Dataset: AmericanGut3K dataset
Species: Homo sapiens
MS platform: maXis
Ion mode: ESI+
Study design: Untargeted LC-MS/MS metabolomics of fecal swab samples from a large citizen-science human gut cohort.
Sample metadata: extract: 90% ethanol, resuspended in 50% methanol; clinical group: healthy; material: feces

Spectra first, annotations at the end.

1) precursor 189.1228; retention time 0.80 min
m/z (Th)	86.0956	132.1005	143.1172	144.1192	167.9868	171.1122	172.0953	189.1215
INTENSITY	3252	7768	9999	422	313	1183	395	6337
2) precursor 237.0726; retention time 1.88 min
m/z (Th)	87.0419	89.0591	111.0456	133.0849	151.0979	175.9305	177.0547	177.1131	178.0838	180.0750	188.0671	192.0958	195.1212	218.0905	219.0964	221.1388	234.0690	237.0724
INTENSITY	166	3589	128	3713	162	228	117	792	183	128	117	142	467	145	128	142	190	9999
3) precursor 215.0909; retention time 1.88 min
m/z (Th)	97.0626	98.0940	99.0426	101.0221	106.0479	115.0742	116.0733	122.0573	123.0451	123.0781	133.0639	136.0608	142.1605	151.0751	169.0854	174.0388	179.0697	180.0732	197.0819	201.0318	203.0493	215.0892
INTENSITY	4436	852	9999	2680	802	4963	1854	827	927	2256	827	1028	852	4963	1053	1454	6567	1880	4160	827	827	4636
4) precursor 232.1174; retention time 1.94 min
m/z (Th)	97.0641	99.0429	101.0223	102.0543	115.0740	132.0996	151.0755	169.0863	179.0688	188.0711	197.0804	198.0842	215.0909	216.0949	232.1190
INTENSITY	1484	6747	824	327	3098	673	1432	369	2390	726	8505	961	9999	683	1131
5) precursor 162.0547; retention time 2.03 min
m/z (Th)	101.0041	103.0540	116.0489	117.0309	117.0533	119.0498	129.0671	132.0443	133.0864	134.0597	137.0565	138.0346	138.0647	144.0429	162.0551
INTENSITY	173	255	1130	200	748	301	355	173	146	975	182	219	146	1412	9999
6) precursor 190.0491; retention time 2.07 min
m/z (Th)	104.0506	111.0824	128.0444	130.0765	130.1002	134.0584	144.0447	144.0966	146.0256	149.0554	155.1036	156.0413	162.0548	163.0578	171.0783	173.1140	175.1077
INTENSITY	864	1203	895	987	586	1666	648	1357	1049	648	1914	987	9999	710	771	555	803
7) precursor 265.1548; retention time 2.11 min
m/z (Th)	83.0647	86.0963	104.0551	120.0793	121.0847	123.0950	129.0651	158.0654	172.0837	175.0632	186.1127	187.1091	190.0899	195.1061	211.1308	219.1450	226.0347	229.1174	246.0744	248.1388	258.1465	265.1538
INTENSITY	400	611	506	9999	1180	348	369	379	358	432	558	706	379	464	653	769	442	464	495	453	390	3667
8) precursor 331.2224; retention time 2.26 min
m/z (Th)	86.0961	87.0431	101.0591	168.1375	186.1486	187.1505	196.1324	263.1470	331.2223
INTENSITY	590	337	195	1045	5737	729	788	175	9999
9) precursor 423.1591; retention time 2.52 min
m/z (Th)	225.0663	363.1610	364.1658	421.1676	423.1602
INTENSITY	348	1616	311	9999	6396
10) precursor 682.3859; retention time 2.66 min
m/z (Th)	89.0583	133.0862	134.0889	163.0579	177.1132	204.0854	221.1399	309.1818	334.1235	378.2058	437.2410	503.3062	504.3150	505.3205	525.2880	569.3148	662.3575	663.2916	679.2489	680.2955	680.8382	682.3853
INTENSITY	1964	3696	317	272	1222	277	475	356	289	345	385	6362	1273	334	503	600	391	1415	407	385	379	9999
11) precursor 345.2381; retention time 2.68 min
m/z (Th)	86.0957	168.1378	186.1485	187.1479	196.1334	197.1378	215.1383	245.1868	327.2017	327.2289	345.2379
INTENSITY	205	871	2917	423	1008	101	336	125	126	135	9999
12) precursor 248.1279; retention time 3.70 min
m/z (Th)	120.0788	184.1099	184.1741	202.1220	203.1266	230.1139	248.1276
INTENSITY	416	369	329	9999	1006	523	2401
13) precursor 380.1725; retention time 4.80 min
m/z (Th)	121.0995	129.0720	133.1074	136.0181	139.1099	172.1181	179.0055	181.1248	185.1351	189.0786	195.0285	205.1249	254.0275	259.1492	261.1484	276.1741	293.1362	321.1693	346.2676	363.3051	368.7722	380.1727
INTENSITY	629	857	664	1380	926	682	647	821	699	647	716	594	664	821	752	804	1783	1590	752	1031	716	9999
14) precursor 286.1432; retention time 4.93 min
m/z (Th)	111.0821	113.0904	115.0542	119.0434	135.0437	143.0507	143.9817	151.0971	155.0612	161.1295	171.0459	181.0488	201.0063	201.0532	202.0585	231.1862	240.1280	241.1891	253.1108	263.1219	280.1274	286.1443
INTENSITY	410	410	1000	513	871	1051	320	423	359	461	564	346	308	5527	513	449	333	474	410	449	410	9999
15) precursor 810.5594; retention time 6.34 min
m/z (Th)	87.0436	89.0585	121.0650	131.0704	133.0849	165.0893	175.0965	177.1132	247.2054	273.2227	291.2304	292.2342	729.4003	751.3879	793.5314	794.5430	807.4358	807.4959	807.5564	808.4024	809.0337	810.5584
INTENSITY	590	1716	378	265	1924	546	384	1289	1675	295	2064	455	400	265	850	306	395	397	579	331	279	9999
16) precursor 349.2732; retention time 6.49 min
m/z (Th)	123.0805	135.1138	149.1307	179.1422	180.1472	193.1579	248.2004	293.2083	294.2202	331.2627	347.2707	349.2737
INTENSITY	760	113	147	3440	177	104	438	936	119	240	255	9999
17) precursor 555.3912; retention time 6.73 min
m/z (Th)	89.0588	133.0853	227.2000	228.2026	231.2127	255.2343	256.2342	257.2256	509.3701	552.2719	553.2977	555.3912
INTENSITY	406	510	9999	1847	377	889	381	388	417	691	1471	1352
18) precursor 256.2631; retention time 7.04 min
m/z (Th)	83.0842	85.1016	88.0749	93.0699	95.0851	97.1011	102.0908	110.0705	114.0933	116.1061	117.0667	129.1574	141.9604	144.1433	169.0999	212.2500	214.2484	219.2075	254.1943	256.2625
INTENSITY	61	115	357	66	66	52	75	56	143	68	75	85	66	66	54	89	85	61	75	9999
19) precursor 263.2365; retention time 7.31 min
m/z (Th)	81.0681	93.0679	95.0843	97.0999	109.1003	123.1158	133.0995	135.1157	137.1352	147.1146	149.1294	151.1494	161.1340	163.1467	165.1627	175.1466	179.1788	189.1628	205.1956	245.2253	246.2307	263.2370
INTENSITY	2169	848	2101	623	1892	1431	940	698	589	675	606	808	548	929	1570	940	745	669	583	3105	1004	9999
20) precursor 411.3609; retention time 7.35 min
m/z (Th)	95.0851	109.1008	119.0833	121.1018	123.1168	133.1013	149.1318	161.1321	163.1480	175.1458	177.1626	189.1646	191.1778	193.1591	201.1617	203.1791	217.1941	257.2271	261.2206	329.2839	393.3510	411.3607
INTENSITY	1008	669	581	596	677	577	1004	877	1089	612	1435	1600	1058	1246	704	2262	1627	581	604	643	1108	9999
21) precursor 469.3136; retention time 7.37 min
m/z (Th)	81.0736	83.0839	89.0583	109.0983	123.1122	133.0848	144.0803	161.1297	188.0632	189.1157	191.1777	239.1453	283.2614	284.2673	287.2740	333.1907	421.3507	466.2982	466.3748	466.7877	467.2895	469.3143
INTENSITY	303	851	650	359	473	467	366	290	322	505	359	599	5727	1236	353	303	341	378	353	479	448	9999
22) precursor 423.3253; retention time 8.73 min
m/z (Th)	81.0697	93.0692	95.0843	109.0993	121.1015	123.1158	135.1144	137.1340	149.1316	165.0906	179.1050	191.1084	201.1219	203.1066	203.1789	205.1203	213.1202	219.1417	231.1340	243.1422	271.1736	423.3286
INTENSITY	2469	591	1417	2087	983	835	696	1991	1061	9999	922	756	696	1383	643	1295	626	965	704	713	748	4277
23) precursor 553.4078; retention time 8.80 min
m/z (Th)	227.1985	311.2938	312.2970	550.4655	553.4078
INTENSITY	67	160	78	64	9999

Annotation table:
1 (189.1228): The ion is C8H17N2O3+. Likely class: Carboxylic acids and derivatives. Estimated probability 1.00.
Peak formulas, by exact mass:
- 86.0956 C5H12N+
- 132.1005 C6H14NO2+
- 143.1172 C7H15N2O+
- 171.1122 C8H15N2O2+
- 189.1215 precursor
2 (237.0726): Likely formula C10H14O5 ([M+Na]+, ion C10H14NaO5+). This ion alone may not settle the call.
Peak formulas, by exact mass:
- 89.0591 C4H9O2+
- 133.0849 C6H13O3+
- 237.0724 precursor
3 (215.0909): The ion is C10H15O5+. This ion alone may not settle the call.
Peak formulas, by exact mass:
- 99.0426 C5H7O2+
- 101.0221 C4H5O3+
- 115.0742 C6H11O2+
- 133.0639 C9H9O+
- 151.0751 C9H11O2+
- 169.0854 C9H13O3+
- 179.0697 C10H11O3+
- 215.0892 precursor
4 (232.1174): The ion is C10H18NO5+. Estimated probability 1.00.
Peak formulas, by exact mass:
- 97.0641 C6H9O+
- 99.0429 C5H7O2+
- 101.0223 C4H5O3+
- 115.0740 C6H11O2+
- 151.0755 C9H11O2+
- 179.0688 C10H11O3+
- 197.0804 C10H13O4+
- 215.0909 C10H15O5+
- 232.1190 precursor
5 (162.0547): The ion is C9H8NO2+. May be an in-source fragment. Estimated probability 1.00.
Peak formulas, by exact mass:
- 103.0540 C8H7+
- 116.0489 C8H6N+
- 132.0443 C8H6NO+
- 134.0597 C8H8NO+
- 144.0429 C9H6NO+
- 162.0551 precursor
6 (190.0491): Likely formula C10H7NO3 ([M+H]+, ion C10H8NO3+). Estimated probability 0.92.
Peak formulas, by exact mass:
- 162.0548 C9H8NO2+
7 (265.1548): Likely formula C14H20N2O3 ([M+H]+, ion C14H21N2O3+).
Possible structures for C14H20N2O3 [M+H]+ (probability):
- Phenylalanylvaline, CC(C)C(NC(=O)C(N)Cc1ccccc1)C(=O)O, p=22%
- not listed, p=78%
Peak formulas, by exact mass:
- 86.0963 C5H12N+
- 120.0793 C8H10N+
- 186.1127 C9H16NO3+
- 211.1308 C12H19O3+
- 265.1538 precursor
8 (331.2224): Likely formula C16H30N2O5 ([M+H]+, ion C16H31N2O5+). Likely class: Carboxylic acids and derivatives.
Peak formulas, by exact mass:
- 86.0961 C5H12N+
- 87.0431 C4H7O2+
- 168.1375 C10H18NO+
- 186.1486 C10H20NO2+
- 196.1324 C11H18NO2+
- 331.2223 precursor
9 (423.1591): Unknown.
10 (682.3859): The ion is C28H60NO17+.
Peak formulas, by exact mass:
- 89.0583 C4H9O2+
- 133.0862 C6H13O3+
- 177.1132 C11H15NO+•
- 204.0854 C8H14NO5+
- 309.1818 C21H25O2+
- 504.3150 C25H46NO9+
- 569.3148 C26H49O13+
- 682.3853 precursor
11 (345.2381): Likely formula C17H32N2O5 ([M+H]+, ion C17H33N2O5+). Estimated probability 0.89.
Peak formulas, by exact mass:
- 86.0957 C5H12N+
- 168.1378 C10H18NO+
- 186.1485 C10H20NO2+
- 187.1479 C14H19+
- 196.1334 C11H18NO2+
- 215.1383 C10H19N2O3+
- 345.2379 precursor
12 (248.1279): Likely formula C14H17NO3 ([M+H]+, ion C14H18NO3+). Likely class: Carboxylic acids and derivatives.
Peak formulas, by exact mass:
- 202.1220 C13H16NO+
- 248.1276 precursor
13 (380.1725): Formula only (level 4): C17H22FN5O4, [M+H]+.
Peak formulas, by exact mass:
- 133.1074 C4H13N4O+
- 172.1181 C6H14N5O+
- 181.1248 C11H16FN+•
- 205.1249 C13H16FN+•
- 276.1741 C15H21FN4+•
- 293.1362 C14H19N3O4+•
- 321.1693 C16H22FN4O2+
- 380.1727 precursor
14 (286.1432): The ion is C17H20NO3+. Likely class: Benzodioxoles. Estimated probability 1.00.
Peak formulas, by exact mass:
- 115.0542 C9H7+
- 135.0437 C8H7O2+
- 201.0532 C12H9O3+
- 286.1443 precursor
15 (810.5594): The ion is C41H80NO14+. Estimated probability 0.94.
Peak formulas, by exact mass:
- 87.0436 C4H7O2+
- 89.0585 C4H9O2+
- 121.0650 C8H9O+
- 131.0704 C6H11O3+
- 133.0849 C6H13O3+
- 165.0893 C10H13O2+
- 175.0965 C8H15O4+
- 177.1132 C11H15NO+•
- 247.2054 C17H27O+
- 291.2304 C19H31O2+
- 793.5314 C41H77O14+
- 810.5584 precursor
16 (349.2732): Likely formula C22H36O3 ([M+H]+, ion C22H37O3+).
Possible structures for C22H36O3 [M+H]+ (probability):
- 12,15-Epoxy-13,14-dimethyleicosa-10,12,14-trienoic acid, CCCCCc1oc(C=CCCCCCCCCC(=O)O)c(C)c1C, p=50%
- 10-(4-octylfuran-3-yl)dec-8-enoic acid, CCCCCCCCc1cocc1CC=CCCCCCCC(=O)O, p=4%
- not listed, p=46%
Peak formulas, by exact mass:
- 123.0805 C8H11O+
- 179.1422 C12H19O+
- 293.2083 C18H29O3+
- 331.2627 C22H35O2+
- 349.2737 precursor
17 (555.3912): Unknown.
18 (256.2631): Likely formula C16H33NO ([M+H]+, ion C16H34NO+). Estimated probability 0.92.
Peak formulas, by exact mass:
- 83.0842 C6H11+
- 85.1016 C6H13+
- 88.0749 C4H10NO+
- 93.0699 C7H9+
- 95.0851 C7H11+
- 97.1011 C7H13+
- 102.0908 C5H12NO+
- 116.1061 C6H14NO+
- 256.2625 precursor
19 (263.2365): The ion is C18H31O+.
Peak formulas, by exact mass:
- 95.0843 C7H11+
- 97.0999 C7H13+
- 109.1003 C8H13+
- 123.1158 C9H15+
- 135.1157 C10H15+
- 163.1467 C12H19+
- 165.1627 C12H21+
- 175.1466 C13H19+
- 179.1788 C13H23+
- 189.1628 C14H21+
- 245.2253 C18H29+
- 263.2370 precursor
20 (411.3609): The ion is C29H47O+.
Peak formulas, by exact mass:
- 95.0851 C7H11+
- 109.1008 C8H13+
- 123.1168 C9H15+
- 133.1013 C10H13+
- 149.1318 C11H17+
- 161.1321 C12H17+
- 163.1480 C12H19+
- 177.1626 C13H21+
- 191.1778 C14H23+
- 201.1617 C15H21+
- 203.1791 C15H23+
- 217.1941 C16H25+
- 261.2206 C18H29O+
- 329.2839 C23H37O+
- 393.3510 C29H45+
- 411.3607 precursor
21 (469.3136): No annotation.
22 (423.3253): The ion is C29H43O2+. Estimated probability 1.00.
Possible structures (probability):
- Vatiquinone, CC(C)=CCCC(C)=CCCC(C)=CCCC(C)(O)CCC1=C(C)C(=O)C(C)=C(C)C1=O as [M+H-H2O]+, p=30%
- CC(C)=CCCC(C)=CC=CC(C)=CCCC1(C)CCc2c(C)c(O)c(C)c(C)c2O1 as [M+H]+, p=10%
- not listed, p=60%
Peak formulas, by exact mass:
- 81.0697 C6H9+
- 93.0692 C7H9+
- 95.0843 C7H11+
- 121.1015 C9H13+
- 123.1158 C9H15+
- 149.1316 C11H17+
- 165.0906 C10H13O2+
- 179.1050 C11H15O2+
- 203.1066 C13H15O2+
- 203.1789 C15H23+
- 205.1203 C13H17O2+
- 423.3286 precursor
23 (553.4078): The ion is C30H58NaO7+. This ion alone may not settle the call.
Peak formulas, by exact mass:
- 227.1985 C14H27O2+
- 311.2938 C20H39O2+
- 553.4078 precursor
